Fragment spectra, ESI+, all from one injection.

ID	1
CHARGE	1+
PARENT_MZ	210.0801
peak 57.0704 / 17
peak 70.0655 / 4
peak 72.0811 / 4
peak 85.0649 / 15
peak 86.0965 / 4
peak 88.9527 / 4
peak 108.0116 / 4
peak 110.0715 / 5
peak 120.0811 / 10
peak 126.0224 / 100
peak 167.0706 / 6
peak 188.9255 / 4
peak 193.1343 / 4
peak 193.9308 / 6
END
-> Likely formula C7H15NO4S ([M+H]+, ion C7H16NO4S+). Class: Fatty Acyls. Observed at 0.8 min.
Peaks: 126.0224 = C2H8NO3S+ (C5H8O lost); 86.0965 = C5H12N+ (C2H4O4S lost); 85.0649 = C5H9O+ (C2H7NO3S lost); 72.0811 = C4H10N+ (C3H6O4S lost); 57.0704 = C4H9+ (C3H7NO4S lost)

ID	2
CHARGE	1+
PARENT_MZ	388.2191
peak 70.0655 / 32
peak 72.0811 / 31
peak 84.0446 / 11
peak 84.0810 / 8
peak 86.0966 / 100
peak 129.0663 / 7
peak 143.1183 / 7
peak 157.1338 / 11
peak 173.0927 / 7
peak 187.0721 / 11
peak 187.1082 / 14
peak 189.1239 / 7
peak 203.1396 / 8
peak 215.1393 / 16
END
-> Best ion formula, uncertain: C16H30N5O6+. Another ion of the same compound would help confirm this. Observed at 0.8 min.
Peaks: 215.1393 = C10H19N2O3+ (C6H11N3O3 lost); 203.1396 = C9H19N2O3+ (C7H11N3O3 lost); 189.1239 = C8H17N2O3+ (C8H13N3O3 lost); 187.1082 = C8H15N2O3+; 187.0721 = C7H11N2O4+; 173.0927 = C7H13N2O3+; 157.1338 = C8H17N2O+; 143.1183 = C7H15N2O+; 129.0663 = C5H9N2O2+; 86.0966 = C5H12N+; 84.0810 = C5H10N+; 84.0446 = C4H6NO+; 72.0811 = C4H10N+; 70.0655 = C4H8N+

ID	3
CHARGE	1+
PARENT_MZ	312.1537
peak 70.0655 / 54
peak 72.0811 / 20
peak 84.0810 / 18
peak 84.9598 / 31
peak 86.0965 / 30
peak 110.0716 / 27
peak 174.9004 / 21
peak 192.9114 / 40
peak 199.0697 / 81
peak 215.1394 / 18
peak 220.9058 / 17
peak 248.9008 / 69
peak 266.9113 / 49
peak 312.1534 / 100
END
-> Likely formula C12H23N3O5 ([M+Na]+, ion C12H23N3NaO5+). Class: Carboxylic acids and derivatives. Another ion of the same compound would help confirm this. Observed at 0.8 min.
Peaks: 312.1534 = C12H23N3NaO5+ (precursor); 215.1394 = C10H19N2O3+ (C2H4NNaO2 lost); 199.0697 = C6H12N2NaO4+ (C6H11NO lost); 110.0716 = C5H8N3+; 86.0965 = C5H12N+; 84.0810 = C5H10N+; 72.0811 = C4H10N+; 70.0655 = C4H8N+

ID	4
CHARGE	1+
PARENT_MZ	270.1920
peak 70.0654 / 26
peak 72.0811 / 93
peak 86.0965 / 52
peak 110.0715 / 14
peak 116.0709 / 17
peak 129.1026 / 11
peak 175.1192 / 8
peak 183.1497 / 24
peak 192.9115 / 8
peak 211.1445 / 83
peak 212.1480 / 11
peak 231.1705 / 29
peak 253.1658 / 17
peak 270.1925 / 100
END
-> Likely formula C12H23N5O2 ([M+H]+, ion C12H24N5O2+). Class: Carboxylic acids and derivatives. Observed at 0.9 min.
Ranked candidates for C12H23N5O2 [M+H]+: cyclo(L-Leu-Arg), CC(C)CC1NC(=O)C(CCCNC(=N)N)NC1=O 0.19; CCC(C)C1NC(=O)C(CCCNC(=N)N)NC1=O (in silico) 0.07; none of these 0.74
Peaks: 270.1925 = C12H24N5O2+ (precursor); 253.1658 = C12H21N4O2+ (NH3 lost); 211.1445 = C11H19N2O2+ (CH5N3 lost); 183.1497 = C10H19N2O+ (C2H5N3O lost); 175.1192 = C6H15N4O2+ (C6H9N lost); 129.1026 = C6H13N2O+ (C6H11N3O lost); 116.0709 = C5H10NO2+ (C7H14N4 lost); 110.0715 = C5H8N3+ (C7H16N2O2 lost); 86.0965 = C5H12N+ (C7H12N4O2 lost); 72.0811 = C4H10N+ (C8H14N4O2 lost); 70.0654 = C4H8N+

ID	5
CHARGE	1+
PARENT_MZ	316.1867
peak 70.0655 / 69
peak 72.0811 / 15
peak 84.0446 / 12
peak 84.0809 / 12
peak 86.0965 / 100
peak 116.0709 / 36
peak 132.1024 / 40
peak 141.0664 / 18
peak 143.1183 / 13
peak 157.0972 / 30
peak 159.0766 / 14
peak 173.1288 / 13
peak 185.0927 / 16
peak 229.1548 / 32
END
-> Likely formula C14H25N3O5 ([M+H]+, ion C14H26N3O5+). Observed at 1.2 min.
Peaks: 229.1548 = C11H21N2O3+ (C3H5NO2 lost); 185.0927 = C8H13N2O3+ (C6H13NO2 lost); 173.1288 = C8H17N2O2+ (C6H9NO3 lost); 159.0766 = C6H11N2O3+ (C8H15NO2 lost); 157.0972 = C7H13N2O2+ (C7H13NO3 lost); 143.1183 = C7H15N2O+ (C7H11NO4 lost); 141.0664 = C6H9N2O2+ (C8H17NO3 lost); 132.1024 = C6H14NO2+ (C8H12N2O3 lost); 116.0709 = C5H10NO2+; 86.0965 = C5H12N+; 84.0809 = C5H10N+; 84.0446 = C4H6NO+; 72.0811 = C4H10N+; 70.0655 = C4H8N+

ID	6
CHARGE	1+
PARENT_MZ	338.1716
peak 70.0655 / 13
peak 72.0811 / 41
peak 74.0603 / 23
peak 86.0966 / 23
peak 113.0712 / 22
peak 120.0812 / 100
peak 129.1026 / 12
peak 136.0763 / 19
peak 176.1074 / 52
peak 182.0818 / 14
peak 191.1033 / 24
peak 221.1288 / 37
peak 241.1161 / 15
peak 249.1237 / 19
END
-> Likely formula C16H23N3O5 ([M+H]+, ion C16H24N3O5+). Observed at 1.4 min.
Ranked candidates for C16H23N3O5 [M+H]+: Val-Gly-Tyr, CC(C)C(N)C(=O)NCC(=O)NC(Cc1ccc(O)cc1)C(=O)O 0.10; none of these 0.90
Peaks: 249.1237 = C13H17N2O3+ (C3H7NO2 lost); 221.1288 = C12H17N2O2+ (C4H7NO3 lost); 191.1033 = C7H15N2O4+ (C9H9NO lost); 182.0818 = C9H12NO3+ (C7H12N2O2 lost); 176.1074 = C11H14NO+ (C5H10N2O4 lost); 136.0763 = C8H10NO+; 129.1026 = C6H13N2O+; 120.0812 = C8H10N+; 113.0712 = C5H9N2O+; 86.0966 = C5H12N+; 74.0603 = C3H8NO+; 72.0811 = C4H10N+; 70.0655 = C4H8N+

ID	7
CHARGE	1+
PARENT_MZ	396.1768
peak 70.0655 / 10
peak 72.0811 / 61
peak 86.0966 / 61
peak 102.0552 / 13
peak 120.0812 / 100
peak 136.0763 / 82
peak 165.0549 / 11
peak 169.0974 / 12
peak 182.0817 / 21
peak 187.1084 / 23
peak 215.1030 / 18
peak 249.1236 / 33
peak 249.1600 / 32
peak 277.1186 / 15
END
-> Likely formula C18H25N3O7 ([M+H]+, ion C18H26N3O7+). Class: Polypeptides. Observed at 1.5 min.
Ranked candidates for C18H25N3O7 [M+H]+: Val-Asp-Tyr, CC(C)C(N)C(=O)NC(CC(=O)O)C(=O)NC(Cc1ccc(O)cc1)C(=O)O 0.49; none of these 0.51
Peaks: 277.1186 = C14H17N2O4+ (C4H9NO3 lost); 249.1600 = C14H21N2O2+ (C4H5NO5 lost); 249.1236 = C13H17N2O3+ (C5H9NO4 lost); 215.1030 = C9H15N2O4+ (C9H11NO3 lost); 187.1084 = C8H15N2O3+; 182.0817 = C9H12NO3+; 169.0974 = C8H13N2O2+; 165.0549 = C9H9O3+; 136.0763 = C8H10NO+; 120.0812 = C8H10N+; 102.0552 = C4H8NO2+; 86.0966 = C5H12N+; 72.0811 = C4H10N+; 70.0655 = C4H8N+

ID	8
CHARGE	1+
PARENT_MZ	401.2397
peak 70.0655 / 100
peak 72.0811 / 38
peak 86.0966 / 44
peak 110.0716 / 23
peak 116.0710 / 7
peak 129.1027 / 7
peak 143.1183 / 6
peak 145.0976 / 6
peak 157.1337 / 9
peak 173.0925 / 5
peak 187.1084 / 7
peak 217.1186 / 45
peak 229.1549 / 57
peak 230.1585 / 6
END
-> Likely formula C18H32N4O6 ([M+H]+, ion C18H33N4O6+). Observed at 1.6 min.
Peaks: 229.1549 = C11H21N2O3+ (C7H12N2O3 lost); 217.1186 = C9H17N2O4+ (C9H16N2O2 lost); 187.1084 = C8H15N2O3+; 173.0925 = C7H13N2O3+; 157.1337 = C8H17N2O+; 145.0976 = C6H13N2O2+; 143.1183 = C7H15N2O+; 129.1027 = C6H13N2O+; 116.0710 = C5H10NO2+; 110.0716 = C5H8N3+; 86.0966 = C5H12N+; 72.0811 = C4H10N+; 70.0655 = C4H8N+

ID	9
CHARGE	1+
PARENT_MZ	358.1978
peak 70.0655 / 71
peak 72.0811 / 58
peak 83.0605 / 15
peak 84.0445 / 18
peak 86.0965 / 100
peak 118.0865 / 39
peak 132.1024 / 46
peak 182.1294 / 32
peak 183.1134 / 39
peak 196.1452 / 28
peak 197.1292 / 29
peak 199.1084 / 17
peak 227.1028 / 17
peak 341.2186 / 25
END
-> Likely formula C16H27N3O6 ([M+H]+, ion C16H28N3O6+). Class: Carboxylic acids and derivatives. Observed at 1.8 min.
Peaks: 227.1028 = C10H15N2O4+ (C6H13NO2 lost); 199.1084 = C9H15N2O3+ (C7H13NO3 lost); 197.1292 = C10H17N2O2+ (C6H11NO4 lost); 196.1452 = C10H18N3O+ (C6H10O5 lost); 183.1134 = C9H15N2O2+ (C7H13NO4 lost); 182.1294 = C9H16N3O+ (C7H12O5 lost); 132.1024 = C6H14NO2+; 118.0865 = C5H12NO2+; 86.0965 = C5H12N+; 84.0445 = C4H6NO+; 83.0605 = C4H7N2+; 72.0811 = C4H10N+; 70.0655 = C4H8N+

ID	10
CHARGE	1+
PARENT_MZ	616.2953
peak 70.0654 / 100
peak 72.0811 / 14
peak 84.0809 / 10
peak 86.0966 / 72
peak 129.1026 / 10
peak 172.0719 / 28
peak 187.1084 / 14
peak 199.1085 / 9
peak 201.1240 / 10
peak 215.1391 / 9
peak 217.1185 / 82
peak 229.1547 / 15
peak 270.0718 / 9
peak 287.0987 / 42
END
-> Likely formula C25H41N7O11 ([M+H]+, ion C25H42N7O11+). Class: Peptidomimetics. Observed at 1.8 min.
Peaks: 270.0718 = C10H12N3O6+; 229.1547 = C11H21N2O3+; 217.1185 = C9H17N2O4+; 215.1391 = C10H19N2O3+; 201.1240 = C9H17N2O3+; 199.1085 = C9H15N2O3+; 187.1084 = C8H15N2O3+; 172.0719 = C6H10N3O3+; 129.1026 = C6H13N2O+; 86.0966 = C5H12N+; 84.0809 = C5H10N+; 72.0811 = C4H10N+; 70.0654 = C4H8N+

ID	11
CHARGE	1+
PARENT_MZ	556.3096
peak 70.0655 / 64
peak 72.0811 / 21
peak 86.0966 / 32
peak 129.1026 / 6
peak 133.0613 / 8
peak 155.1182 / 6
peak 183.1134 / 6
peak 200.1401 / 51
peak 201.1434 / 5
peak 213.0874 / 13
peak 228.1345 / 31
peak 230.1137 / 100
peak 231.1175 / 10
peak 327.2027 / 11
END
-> Likely formula C24H41N7O8 ([M+H]+, ion C24H42N7O8+). Observed at 1.9 min.
Ranked candidates for C24H41N7O8 [M+H]+: CCC(C)C(NC(=O)C(N)CC(N)=O)C(=O)NC(C(=O)N1CCCC1C(=O)NC(CC(N)=O)C(=O)O)C(C)C (in silico) 0.12; CC(C)CC(NC(=O)C(N)CC(N)=O)C(=O)NC(C(=O)N1CCCC1C(=O)NC(CC(N)=O)C(=O)O)C(C)C (in silico) 0.03; none of these 0.85
Peaks: 230.1137 = C9H16N3O4+; 228.1345 = C10H18N3O3+; 213.0874 = C9H13N2O4+; 200.1401 = C9H18N3O2+; 183.1134 = C9H15N2O2+; 155.1182 = C8H15N2O+; 133.0613 = C4H9N2O3+; 129.1026 = C6H13N2O+; 86.0966 = C5H12N+; 72.0811 = C4H10N+; 70.0655 = C4H8N+

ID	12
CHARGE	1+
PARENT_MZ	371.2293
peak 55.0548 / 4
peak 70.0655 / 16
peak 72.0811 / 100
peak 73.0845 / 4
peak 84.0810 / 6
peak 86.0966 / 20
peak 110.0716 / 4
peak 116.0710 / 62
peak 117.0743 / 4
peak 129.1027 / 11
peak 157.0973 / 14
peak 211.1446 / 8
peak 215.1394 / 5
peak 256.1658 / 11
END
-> Likely formula C17H30N4O5 ([M+H]+, ion C17H31N4O5+). Class: Polypeptides. Observed at 1.9 min.
Ranked candidates for C17H30N4O5 [M+H]+: CC(C)C(N)C(=O)NCC(=O)NC(C(=O)N1CCCC1C(=O)O)C(C)C (in silico) 0.16; CC(C)C(NC(=O)CN)C(=O)NC(C(=O)N1CCCC1C(=O)O)C(C)C (in silico) 0.04; none of these 0.80
Peaks: 256.1658 = C12H22N3O3+ (C5H9NO2 lost); 215.1394 = C10H19N2O3+ (C7H12N2O2 lost); 211.1446 = C11H19N2O2+ (C6H12N2O3 lost); 157.0973 = C7H13N2O2+; 129.1027 = C6H13N2O+; 116.0710 = C5H10NO2+; 86.0966 = C5H12N+; 84.0810 = C5H10N+; 72.0811 = C4H10N+; 70.0655 = C4H8N+

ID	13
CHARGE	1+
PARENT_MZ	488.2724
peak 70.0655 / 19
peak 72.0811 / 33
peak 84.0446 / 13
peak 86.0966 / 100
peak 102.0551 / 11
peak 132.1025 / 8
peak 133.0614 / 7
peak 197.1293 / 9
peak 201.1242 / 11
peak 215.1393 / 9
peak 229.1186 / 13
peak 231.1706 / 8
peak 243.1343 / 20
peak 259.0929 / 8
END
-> Likely formula C21H37N5O8 ([M+H]+, ion C21H38N5O8+). Observed at 1.9 min.
Peaks: 259.0929 = C10H15N2O6+; 243.1343 = C11H19N2O4+; 231.1706 = C11H23N2O3+; 229.1186 = C10H17N2O4+; 215.1393 = C10H19N2O3+; 201.1242 = C9H17N2O3+; 197.1293 = C10H17N2O2+; 133.0614 = C4H9N2O3+; 132.1025 = C6H14NO2+; 102.0551 = C4H8NO2+; 86.0966 = C5H12N+; 84.0446 = C4H6NO+; 72.0811 = C4H10N+; 70.0655 = C4H8N+

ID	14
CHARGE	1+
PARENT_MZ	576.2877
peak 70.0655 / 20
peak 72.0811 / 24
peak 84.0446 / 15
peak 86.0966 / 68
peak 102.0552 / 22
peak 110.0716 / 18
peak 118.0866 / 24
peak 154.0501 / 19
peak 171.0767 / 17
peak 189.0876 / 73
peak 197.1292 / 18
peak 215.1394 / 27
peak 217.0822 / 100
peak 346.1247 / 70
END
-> Likely formula C24H41N5O11 ([M+H]+, ion C24H42N5O11+). Class: Carboxylic acids and derivatives. Observed at 2.0 min.
Peaks: 346.1247 = C13H20N3O8+; 217.0822 = C8H13N2O5+; 215.1394 = C10H19N2O3+; 197.1292 = C10H17N2O2+; 189.0876 = C7H13N2O4+; 171.0767 = C7H11N2O3+; 154.0501 = C7H8NO3+; 118.0866 = C5H12NO2+; 110.0716 = C5H8N3+; 102.0552 = C4H8NO2+; 86.0966 = C5H12N+; 84.0446 = C4H6NO+; 72.0811 = C4H10N+; 70.0655 = C4H8N+

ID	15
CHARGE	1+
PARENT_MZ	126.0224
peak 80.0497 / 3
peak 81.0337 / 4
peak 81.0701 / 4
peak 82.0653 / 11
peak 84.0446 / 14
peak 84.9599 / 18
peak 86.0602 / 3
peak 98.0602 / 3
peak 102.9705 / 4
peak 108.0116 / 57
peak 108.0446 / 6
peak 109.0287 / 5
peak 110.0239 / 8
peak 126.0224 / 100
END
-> C2H7NO3S, seen as [M+H]+; assigned to Taurine, NCCS(=O)(=O)O. Class: Organic sulfonic acids and derivatives. Observed at 2.2 min.
Ranked candidates for C2H7NO3S [M+H]+: Taurine, NCCS(=O)(=O)O 0.93; none of these 0.07
Peaks: 126.0224 = C2H8NO3S+ (precursor); 108.0116 = C2H6NO2S+ (H2O lost)

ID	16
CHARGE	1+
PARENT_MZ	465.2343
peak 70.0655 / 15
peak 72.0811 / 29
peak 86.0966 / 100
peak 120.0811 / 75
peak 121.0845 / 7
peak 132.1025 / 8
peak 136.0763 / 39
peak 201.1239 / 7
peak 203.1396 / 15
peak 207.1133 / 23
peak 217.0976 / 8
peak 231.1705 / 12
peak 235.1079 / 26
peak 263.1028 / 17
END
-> Likely formula C22H32N4O7 ([M+H]+, ion C22H33N4O7+). Class: Polypeptides. Observed at 2.4 min.
Peaks: 263.1028 = C13H15N2O4+; 235.1079 = C12H15N2O3+; 231.1705 = C11H23N2O3+; 217.0976 = C12H13N2O2+; 207.1133 = C11H15N2O2+; 203.1396 = C9H19N2O3+; 201.1239 = C9H17N2O3+; 136.0763 = C8H10NO+; 132.1025 = C6H14NO2+; 120.0811 = C8H10N+; 86.0966 = C5H12N+; 72.0811 = C4H10N+; 70.0655 = C4H8N+

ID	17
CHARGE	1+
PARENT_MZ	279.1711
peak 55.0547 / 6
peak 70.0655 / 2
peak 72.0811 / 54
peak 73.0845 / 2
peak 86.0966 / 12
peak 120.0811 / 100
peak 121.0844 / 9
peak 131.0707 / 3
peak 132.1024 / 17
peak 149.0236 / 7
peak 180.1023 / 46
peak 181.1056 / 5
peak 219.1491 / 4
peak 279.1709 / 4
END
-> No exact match. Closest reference: Valylphenylalanine, CC(C)C(N)C(=O)NC(Cc1ccccc1)C(=O)O ([M+H]+ 265.1547), shifted by +14.0157 (+CH2). 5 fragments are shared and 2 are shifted. Ion C15H23N2O3+, neutral C15H22N2O3. Probably one more CH2 (methylated form or homolog); the site is not known. The scaffold is a hypothesis. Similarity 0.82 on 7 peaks. Observed at 2.5 min.
Peaks: 279.1709 = C15H23N2O3+ (precursor); 180.1023 = C10H14NO2+ (C5H9NO lost); 120.0811 = C8H10N+ (C7H13NO3 lost); 86.0966 = C5H12N+ (C10H11NO3 lost); 72.0811 = C4H10N+

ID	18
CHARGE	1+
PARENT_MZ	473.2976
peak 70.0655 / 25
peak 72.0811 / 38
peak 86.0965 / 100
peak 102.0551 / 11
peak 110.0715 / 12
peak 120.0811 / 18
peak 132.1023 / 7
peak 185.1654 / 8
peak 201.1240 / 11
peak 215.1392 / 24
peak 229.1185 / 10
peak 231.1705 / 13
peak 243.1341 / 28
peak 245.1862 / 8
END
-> Likely formula C22H40N4O7 ([M+H]+, ion C22H41N4O7+). Observed at 2.5 min.
Peaks: 245.1862 = C12H25N2O3+; 243.1341 = C11H19N2O4+; 231.1705 = C11H23N2O3+; 229.1185 = C10H17N2O4+; 215.1392 = C10H19N2O3+; 201.1240 = C9H17N2O3+; 185.1654 = C10H21N2O+; 132.1023 = C6H14NO2+; 120.0811 = C8H10N+; 110.0715 = C5H8N3+; 102.0551 = C4H8NO2+; 86.0965 = C5H12N+; 72.0811 = C4H10N+; 70.0655 = C4H8N+

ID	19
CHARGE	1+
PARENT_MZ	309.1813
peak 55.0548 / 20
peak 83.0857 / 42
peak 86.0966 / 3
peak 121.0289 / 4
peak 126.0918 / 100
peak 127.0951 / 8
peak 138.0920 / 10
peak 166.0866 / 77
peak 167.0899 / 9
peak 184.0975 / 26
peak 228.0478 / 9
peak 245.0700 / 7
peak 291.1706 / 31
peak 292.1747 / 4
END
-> Best formula C16H24N2O4 as [M+H]+; not identified further. Observed at 2.7 min.
Peaks: 291.1706 = C16H23N2O3+ (H2O lost); 184.0975 = C9H14NO3+ (C7H11NO lost); 166.0866 = C9H12NO2+ (C7H13NO2 lost); 138.0920 = C8H12NO+ (C8H13NO3 lost); 126.0918 = C7H12NO+ (C9H13NO3 lost); 83.0857 = C6H11+; 55.0548 = C4H7+

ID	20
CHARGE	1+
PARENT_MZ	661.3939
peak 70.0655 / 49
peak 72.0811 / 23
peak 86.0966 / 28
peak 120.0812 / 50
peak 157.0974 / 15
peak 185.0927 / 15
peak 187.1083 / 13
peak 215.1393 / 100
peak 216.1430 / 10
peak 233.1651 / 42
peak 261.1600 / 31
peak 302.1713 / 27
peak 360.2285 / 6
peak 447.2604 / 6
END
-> Likely formula C33H52N6O8 ([M+H]+, ion C33H53N6O8+). Observed at 2.8 min.
Ranked candidates for C33H52N6O8 [M+H]+: CC(C)CC(NC(=O)C(N)Cc1ccccc1)C(=O)NC(C(=O)NC(CO)C(=O)N1CCCC1C(=O)NC(C(=O)O)C(C)C)C(C)C (in silico) 0.14; none of these 0.86
Peaks: 447.2604 = C23H35N4O5+; 360.2285 = C20H30N3O3+; 302.1713 = C13H24N3O5+; 261.1600 = C15H21N2O2+; 233.1651 = C14H21N2O+; 215.1393 = C10H19N2O3+; 187.1083 = C8H15N2O3+; 185.0927 = C8H13N2O3+; 157.0974 = C7H13N2O2+; 120.0812 = C8H10N+; 86.0966 = C5H12N+; 72.0811 = C4H10N+; 70.0655 = C4H8N+

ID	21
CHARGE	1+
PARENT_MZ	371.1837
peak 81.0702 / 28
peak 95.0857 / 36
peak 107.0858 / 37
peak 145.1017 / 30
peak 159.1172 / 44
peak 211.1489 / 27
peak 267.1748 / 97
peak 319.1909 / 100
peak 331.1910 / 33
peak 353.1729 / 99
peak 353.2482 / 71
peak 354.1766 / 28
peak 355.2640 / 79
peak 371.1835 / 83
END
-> Likely formula C20H28O5 ([M+Na]+, ion C20H28NaO5+). Observed at 3.4 min.
Peaks: 371.1835 = C20H28NaO5+ (precursor); 353.1729 = C20H26NaO4+ (H2O lost); 331.1910 = C20H27O4+ (HNaO lost); 319.1909 = C19H27O4+ (CHNaO lost); 267.1748 = C19H23O+ (CH5NaO4 lost); 211.1489 = C16H19+ (C4H9NaO5 lost); 159.1172 = C12H15+; 145.1017 = C11H13+; 107.0858 = C8H11+; 95.0857 = C7H11+; 81.0702 = C6H9+

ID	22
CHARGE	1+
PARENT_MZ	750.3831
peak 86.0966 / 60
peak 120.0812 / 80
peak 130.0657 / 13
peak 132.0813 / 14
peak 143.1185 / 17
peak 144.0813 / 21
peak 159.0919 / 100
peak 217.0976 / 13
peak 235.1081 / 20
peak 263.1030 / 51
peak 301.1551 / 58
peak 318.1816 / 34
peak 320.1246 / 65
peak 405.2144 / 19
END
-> Likely formula C38H51N7O9 ([M+H]+, ion C38H52N7O9+). Class: Polypeptides. Observed at 3.5 min.
Peaks: 320.1246 = C15H18N3O5+; 318.1816 = C17H24N3O3+; 301.1551 = C17H21N2O3+; 263.1030 = C13H15N2O4+; 235.1081 = C12H15N2O3+; 217.0976 = C12H13N2O2+; 159.0919 = C10H11N2+; 144.0813 = C10H10N+; 143.1185 = C7H15N2O+; 132.0813 = C9H10N+; 130.0657 = C9H8N+; 120.0812 = C8H10N+; 86.0966 = C5H12N+

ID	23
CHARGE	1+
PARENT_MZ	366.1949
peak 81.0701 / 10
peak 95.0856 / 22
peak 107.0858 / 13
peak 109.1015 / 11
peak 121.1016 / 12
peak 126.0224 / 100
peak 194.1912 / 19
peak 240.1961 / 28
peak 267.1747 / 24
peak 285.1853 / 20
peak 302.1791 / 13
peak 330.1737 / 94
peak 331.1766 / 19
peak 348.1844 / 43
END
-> Likely formula C16H31NO6S ([M+H]+, ion C16H32NO6S+). Observed at 3.5 min.
Ranked candidates for C16H31NO6S [M+H]+: O=C(O)CCCCCCCCCCCCC(=O)NCCS(=O)(=O)O (in silico) 0.18; none of these 0.82
Peaks: 348.1844 = C16H30NO5S+ (H2O lost); 330.1737 = C16H28NO4S+ (2 H2O lost); 302.1791 = C15H28NO3S+ (CH2O2 + H2O lost); 240.1961 = C14H26NO2+ (C2H6O4S lost); 194.1912 = C13H24N+ (C3H8O6S lost); 126.0224 = C2H8NO3S+; 121.1016 = C9H13+; 109.1015 = C8H13+; 107.0858 = C8H11+; 95.0856 = C7H11+; 81.0701 = C6H9+

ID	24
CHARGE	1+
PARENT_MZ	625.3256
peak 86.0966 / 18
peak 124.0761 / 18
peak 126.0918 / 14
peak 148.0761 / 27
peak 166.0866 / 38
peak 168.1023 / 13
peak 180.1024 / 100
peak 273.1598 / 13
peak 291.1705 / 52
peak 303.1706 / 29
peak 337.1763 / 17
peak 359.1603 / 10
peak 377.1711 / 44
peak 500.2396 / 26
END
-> Likely formula C33H44N4O8 ([M+H]+, ion C33H45N4O8+). Observed at 3.6 min.
Peaks: 500.2396 = C26H34N3O7+ (C7H11NO lost); 377.1711 = C19H25N2O6+; 359.1603 = C19H23N2O5+; 337.1763 = C17H25N2O5+; 303.1706 = C17H23N2O3+; 291.1705 = C16H23N2O3+; 273.1598 = C16H21N2O2+; 180.1024 = C10H14NO2+; 168.1023 = C9H14NO2+; 166.0866 = C9H12NO2+; 148.0761 = C9H10NO+; 126.0918 = C7H12NO+; 124.0761 = C7H10NO+; 86.0966 = C5H12N+

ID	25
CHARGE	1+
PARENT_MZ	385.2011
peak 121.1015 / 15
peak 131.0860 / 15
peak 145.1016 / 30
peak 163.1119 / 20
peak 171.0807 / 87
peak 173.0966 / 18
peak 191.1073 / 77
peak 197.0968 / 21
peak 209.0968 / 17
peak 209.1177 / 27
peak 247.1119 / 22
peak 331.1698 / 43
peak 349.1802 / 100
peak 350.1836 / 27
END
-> Best ion formula, uncertain: C23H29O5+. Observed at 3.6 min.
Peaks: 349.1802 = C23H25O3+ (2 H2O lost); 331.1698 = C23H23O2+ (3 H2O lost); 209.1177 = C12H17O3+ (C11H12O2 lost); 209.0968 = C15H13O+ (C8H16O4 lost); 197.0968 = C14H13O+ (C9H16O4 lost); 191.1073 = C12H15O2+ (C11H14O3 lost); 173.0966 = C12H13O+; 171.0807 = C12H11O+; 163.1119 = C11H15O+; 145.1016 = C11H13+; 131.0860 = C10H11+; 121.1015 = C9H13+

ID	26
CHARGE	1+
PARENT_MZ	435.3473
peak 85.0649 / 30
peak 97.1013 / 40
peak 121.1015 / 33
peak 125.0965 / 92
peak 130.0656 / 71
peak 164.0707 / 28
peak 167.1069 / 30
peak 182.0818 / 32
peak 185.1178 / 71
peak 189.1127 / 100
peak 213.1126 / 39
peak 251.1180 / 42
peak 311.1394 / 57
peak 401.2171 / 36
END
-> Composition C27H47O4+; not identified further. Observed at 3.6 min.
Peaks: 213.1126 = C11H17O4+; 189.1127 = C9H17O4+; 185.1178 = C10H17O3+; 167.1069 = C10H15O2+; 125.0965 = C8H13O+; 121.1015 = C9H13+; 97.1013 = C7H13+; 85.0649 = C5H9O+

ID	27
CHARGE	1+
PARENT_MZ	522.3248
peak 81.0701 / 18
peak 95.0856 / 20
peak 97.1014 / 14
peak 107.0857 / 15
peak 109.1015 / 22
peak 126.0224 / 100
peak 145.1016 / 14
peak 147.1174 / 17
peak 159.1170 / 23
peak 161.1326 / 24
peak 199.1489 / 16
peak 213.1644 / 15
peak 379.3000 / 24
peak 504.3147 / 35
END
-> Composition C29H48NO5S+; not identified further. Class: Steroids and steroid derivatives. Observed at 3.8 min.
Peaks: 504.3147 = C29H46NO4S+ (H2O lost); 379.3000 = C27H39O+ (C2H9NO4S lost); 213.1644 = C16H21+; 199.1489 = C15H19+; 161.1326 = C12H17+; 159.1170 = C12H15+; 147.1174 = C11H15+; 145.1016 = C11H13+; 126.0224 = C2H8NO3S+; 109.1015 = C8H13+; 107.0857 = C8H11+; 97.1014 = C7H13+; 95.0856 = C7H11+; 81.0701 = C6H9+

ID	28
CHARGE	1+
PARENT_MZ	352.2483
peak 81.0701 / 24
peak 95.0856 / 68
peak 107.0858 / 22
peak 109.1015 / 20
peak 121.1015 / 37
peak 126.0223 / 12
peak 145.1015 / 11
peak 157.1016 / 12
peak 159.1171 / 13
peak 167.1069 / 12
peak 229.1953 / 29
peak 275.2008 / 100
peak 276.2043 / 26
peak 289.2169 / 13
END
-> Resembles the [M+NH4]+ spectrum of 6-acetyloxy-7-ethenyl-1,4a,7-trimethyl-3,4,4b,5,6,8,10,10a-octahydro-2H-phenanthrene-1-carboxylic acid (C=CC1(C)CC2=CCC3C(C)(C(=O)O)CCCC3(C)C2CC1OC(C)=O, m/z 378.2639); the precursor differs by -C2H2. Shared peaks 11, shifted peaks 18. Formula C20H30O4, [M+NH4]+. The formula is firmer than the structure. Observed at 3.8 min.
Peaks: 275.2008 = C18H27O2+ (C2H7NO2 lost); 229.1953 = C17H25+ (C3H9NO4 lost); 167.1069 = C10H15O2+ (C10H19NO2 lost); 159.1171 = C12H15+ (C8H19NO4 lost); 157.1016 = C12H13+ (C8H21NO4 lost); 145.1015 = C11H13+; 121.1015 = C9H13+; 109.1015 = C8H13+; 107.0858 = C8H11+; 95.0856 = C7H11+; 81.0701 = C6H9+

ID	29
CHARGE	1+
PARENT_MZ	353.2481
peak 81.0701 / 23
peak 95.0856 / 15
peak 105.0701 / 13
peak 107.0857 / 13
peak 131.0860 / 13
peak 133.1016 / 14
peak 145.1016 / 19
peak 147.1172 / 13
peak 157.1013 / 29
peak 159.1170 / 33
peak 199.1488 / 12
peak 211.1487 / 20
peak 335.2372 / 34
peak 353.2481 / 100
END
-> Composition C24H33O2+; not identified further. Class: Steroids and steroid derivatives. Possibly formed in the source. Observed at 4.2 min.
Peaks: 353.2481 = C24H33O2+ (precursor); 335.2372 = C24H31O+ (H2O lost); 211.1487 = C16H19+ (C8H14O2 lost); 199.1488 = C15H19+ (C9H14O2 lost); 159.1170 = C12H15+ (C12H18O2 lost); 157.1013 = C12H13+ (C12H20O2 lost); 147.1172 = C11H15+; 145.1016 = C11H13+; 133.1016 = C10H13+; 131.0860 = C10H11+; 107.0857 = C8H11+; 105.0701 = C8H9+; 95.0856 = C7H11+; 81.0701 = C6H9+

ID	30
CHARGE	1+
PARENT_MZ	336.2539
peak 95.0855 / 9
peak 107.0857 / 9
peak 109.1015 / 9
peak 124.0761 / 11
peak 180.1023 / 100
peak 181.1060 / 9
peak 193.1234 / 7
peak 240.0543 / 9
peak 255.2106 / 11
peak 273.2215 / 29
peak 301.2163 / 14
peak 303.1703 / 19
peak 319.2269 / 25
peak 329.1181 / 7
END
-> Composition C20H34NO3+; not identified further. Observed at 4.4 min.
Peaks: 319.2269 = C20H31O3+ (NH3 lost); 301.2163 = C20H29O2+ (H2O + NH3 lost); 273.2215 = C19H29O+ (CH5NO2 lost); 255.2106 = C19H27+ (CH7NO3 lost); 193.1234 = C12H17O2+ (C8H17NO lost); 180.1023 = C10H14NO2+ (C10H20O lost); 109.1015 = C8H13+; 107.0857 = C8H11+; 95.0855 = C7H11+

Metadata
Organism or sample type: Mus musculus
Mass spectrometer: Q-Exactive
Study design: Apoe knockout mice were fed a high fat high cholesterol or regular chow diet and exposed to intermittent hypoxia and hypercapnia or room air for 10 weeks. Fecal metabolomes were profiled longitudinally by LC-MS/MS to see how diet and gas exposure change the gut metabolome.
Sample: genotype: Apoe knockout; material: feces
Project: ApoEKO IHC mousegut
